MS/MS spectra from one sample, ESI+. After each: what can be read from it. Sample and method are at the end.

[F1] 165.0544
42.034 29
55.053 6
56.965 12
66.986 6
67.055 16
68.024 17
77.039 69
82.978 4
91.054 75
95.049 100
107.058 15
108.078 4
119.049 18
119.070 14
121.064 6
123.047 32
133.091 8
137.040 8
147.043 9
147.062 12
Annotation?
The ion is C9H9O3+. Confidence 1.00.
Assigned peaks: 147.043 = C9H7O2+ loss of H2O | 121.064 = C8H9O+ loss of CO2 | 119.049 = C8H7O+ loss of CH2O2 | 95.049 = C6H7O+ loss of C3H2O2 | 91.054 = C7H7+ loss of C2H2O3 | 77.039 = C6H5+ loss of C3H4O3

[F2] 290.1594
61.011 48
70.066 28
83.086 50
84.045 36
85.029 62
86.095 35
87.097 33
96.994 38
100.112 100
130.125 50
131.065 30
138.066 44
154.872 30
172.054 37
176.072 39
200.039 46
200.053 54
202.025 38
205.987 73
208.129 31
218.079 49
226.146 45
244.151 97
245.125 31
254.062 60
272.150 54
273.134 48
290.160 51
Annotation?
Lipid: CAR 6:1;O2 (C13H23NO6, [M+H]+).
Assigned peaks: 290.160 = C13H24NO6+ (precursor) | 272.150 = C13H22NO5+ loss of H2O | 100.112 = C6H14N+ | 86.095 = C5H12N+ | 85.029 = C4H5O2+ | 84.045 = C4H6NO+ | 83.086 = C6H11+

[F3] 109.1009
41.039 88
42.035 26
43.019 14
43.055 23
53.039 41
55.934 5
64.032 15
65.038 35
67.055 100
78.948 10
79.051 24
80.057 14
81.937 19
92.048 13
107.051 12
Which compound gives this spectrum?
The ion is C8H13+. Confidence 0.95.
Assigned peaks: 67.055 = C5H7+ loss of C3H6 | 65.038 = C5H5+ loss of C3H8 | 53.039 = C4H5+ loss of C4H8 | 43.055 = C3H7+ loss of C5H6 | 41.039 = C3H5+ loss of C5H8

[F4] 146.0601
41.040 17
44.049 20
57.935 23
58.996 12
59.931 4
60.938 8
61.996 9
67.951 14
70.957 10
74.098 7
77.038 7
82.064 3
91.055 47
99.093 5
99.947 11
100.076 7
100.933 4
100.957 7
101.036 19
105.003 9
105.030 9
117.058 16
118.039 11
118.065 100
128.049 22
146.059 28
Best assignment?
The ion is C9H8NO+. Confidence 1.00.
Assigned peaks: 146.059 = C9H8NO+ (precursor) | 128.049 = C9H6N+ loss of H2O | 118.065 = C8H8N+ loss of CO | 117.058 = C8H7N+• | 91.055 = C7H7+ loss of C2HNO | 77.038 = C6H5+ loss of C3H3NO

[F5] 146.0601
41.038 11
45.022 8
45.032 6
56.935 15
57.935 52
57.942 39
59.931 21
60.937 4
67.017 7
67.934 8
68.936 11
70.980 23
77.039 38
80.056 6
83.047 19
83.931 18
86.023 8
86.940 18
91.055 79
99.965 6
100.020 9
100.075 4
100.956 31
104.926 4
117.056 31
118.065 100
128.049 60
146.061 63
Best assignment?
The ion is C9H8NO+. Likely class: Quinolines and derivatives. Confidence 1.00.
Assigned peaks: 146.061 = C9H8NO+ (precursor) | 128.049 = C9H6N+ loss of H2O | 118.065 = C8H8N+ loss of CO | 91.055 = C7H7+ loss of C2HNO | 77.039 = C6H5+ loss of C3H3NO | 67.017 = C4H3O+ loss of C5H5N | 41.038 = C3H5+

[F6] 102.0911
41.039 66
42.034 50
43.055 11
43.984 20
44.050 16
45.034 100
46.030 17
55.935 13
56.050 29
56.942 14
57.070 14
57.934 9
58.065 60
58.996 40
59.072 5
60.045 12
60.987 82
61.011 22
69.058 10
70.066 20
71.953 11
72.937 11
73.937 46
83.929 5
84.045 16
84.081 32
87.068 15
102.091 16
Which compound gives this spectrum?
The ion is C5H12NO+. Confidence 0.99.
Assigned peaks: 102.091 = C5H12NO+ (precursor) | 84.081 = C5H10N+ loss of H2O | 70.066 = C4H8N+ loss of CH4O | 60.045 = C2H6NO+ loss of C3H6 | 58.065 = C3H8N+ loss of C2H4O | 57.070 = C4H9+ loss of CH3NO | 56.050 = C3H6N+ loss of C2H6O | 46.030 = CH4NO+ loss of C4H8 | 45.034 = C2H5O+ loss of C3H7N | 44.050 = C2H6N+ loss of C3H6O | 42.034 = C2H4N+ loss of C3H8O | 41.039 = C3H5+ loss of C2H7NO

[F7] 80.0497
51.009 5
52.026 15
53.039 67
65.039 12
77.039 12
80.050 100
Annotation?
The ion is C5H6N+. Confidence 0.99.
Assigned peaks: 80.050 = C5H6N+ (precursor) | 53.039 = C4H5+ loss of HCN

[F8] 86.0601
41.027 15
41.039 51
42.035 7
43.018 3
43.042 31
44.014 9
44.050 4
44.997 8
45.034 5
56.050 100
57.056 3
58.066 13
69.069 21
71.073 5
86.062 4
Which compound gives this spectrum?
Ion C4H8NO+, likely [M+H]+ of C4H7NO; structure open. Confidence 0.90.
Assigned peaks: 58.066 = C3H8N+ loss of CO | 56.050 = C3H6N+ loss of CH2O | 45.034 = C2H5O+ loss of C2H3N | 44.014 = CH2NO+ loss of C3H6 | 42.035 = C2H4N+ loss of C2H4O | 41.039 = C3H5+ loss of CH3NO

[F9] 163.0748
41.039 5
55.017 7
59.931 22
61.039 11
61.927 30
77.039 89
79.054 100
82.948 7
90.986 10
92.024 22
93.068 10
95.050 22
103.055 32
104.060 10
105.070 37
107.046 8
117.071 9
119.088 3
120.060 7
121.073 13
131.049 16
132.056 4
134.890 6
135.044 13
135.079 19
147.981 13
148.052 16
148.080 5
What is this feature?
The ion is C10H11O2+. Confidence 0.99.
Assigned peaks: 148.052 = C9H8O2+• | 135.044 = C8H7O2+ loss of C2H4 | 131.049 = C9H7O+ loss of CH4O | 105.070 = C8H9+ loss of C2H2O2 | 103.055 = C8H7+ loss of C2H4O2 | 79.054 = C6H7+ loss of C4H4O2 | 77.039 = C6H5+ loss of C4H6O2 | 55.017 = C3H3O+ | 41.039 = C3H5+

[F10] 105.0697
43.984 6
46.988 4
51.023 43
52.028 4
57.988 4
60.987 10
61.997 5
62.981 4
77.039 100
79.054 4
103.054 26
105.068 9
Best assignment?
The ion is C8H9+. Confidence 1.00.
Assigned peaks: 79.054 = C6H7+ loss of C2H2 | 77.039 = C6H5+ loss of C2H4 | 51.023 = C4H3+ loss of C4H6

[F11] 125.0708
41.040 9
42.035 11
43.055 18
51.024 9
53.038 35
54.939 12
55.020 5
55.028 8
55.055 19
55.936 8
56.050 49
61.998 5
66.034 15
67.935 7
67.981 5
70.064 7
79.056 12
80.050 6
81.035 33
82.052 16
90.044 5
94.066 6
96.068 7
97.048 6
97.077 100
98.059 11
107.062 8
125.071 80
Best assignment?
Ion C6H9N2O+, likely [M+H]+ of C6H8N2O; structure open. Confidence 0.99.
Ranked candidates for C6H8N2O [M+H]+: 3,5-dimethyl-1H-pyridazin-6-one, Cc1cc(C)c(=O)[nH]n1 0.24 | 2-hydroxy-3,6-dimethylpyrazine, Cc1cnc(C)c(=O)[nH]1 0.04 | other 0.72
Assigned peaks: 125.071 = C6H9N2O+ (precursor) | 98.059 = C5H8NO+ loss of HCN | 97.077 = C5H9N2+ loss of CO | 80.050 = C5H6N+ loss of CH3NO | 66.034 = C4H4N+ loss of C2H5NO | 56.050 = C3H6N+ loss of C3H3NO | 55.055 = C4H7+ loss of C2H2N2O | 53.038 = C4H5+ loss of C2H4N2O | 51.024 = C4H3+ loss of C2H6N2O | 43.055 = C3H7+ loss of C3H2N2O | 42.035 = C2H4N+ loss of C4H5NO

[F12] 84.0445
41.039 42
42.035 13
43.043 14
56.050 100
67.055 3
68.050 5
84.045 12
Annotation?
The ion is C4H6NO+. Confidence 1.00.
Assigned peaks: 56.050 = C3H6N+ loss of CO | 42.035 = C2H4N+ loss of C2H2O | 41.039 = C3H5+ loss of HNCO

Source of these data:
Organism or sample type: Homo sapiens
MS platform: 6545 Q-TOF LC/MS
Title: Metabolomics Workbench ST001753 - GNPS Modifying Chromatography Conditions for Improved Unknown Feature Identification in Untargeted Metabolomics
Tags: GNPS
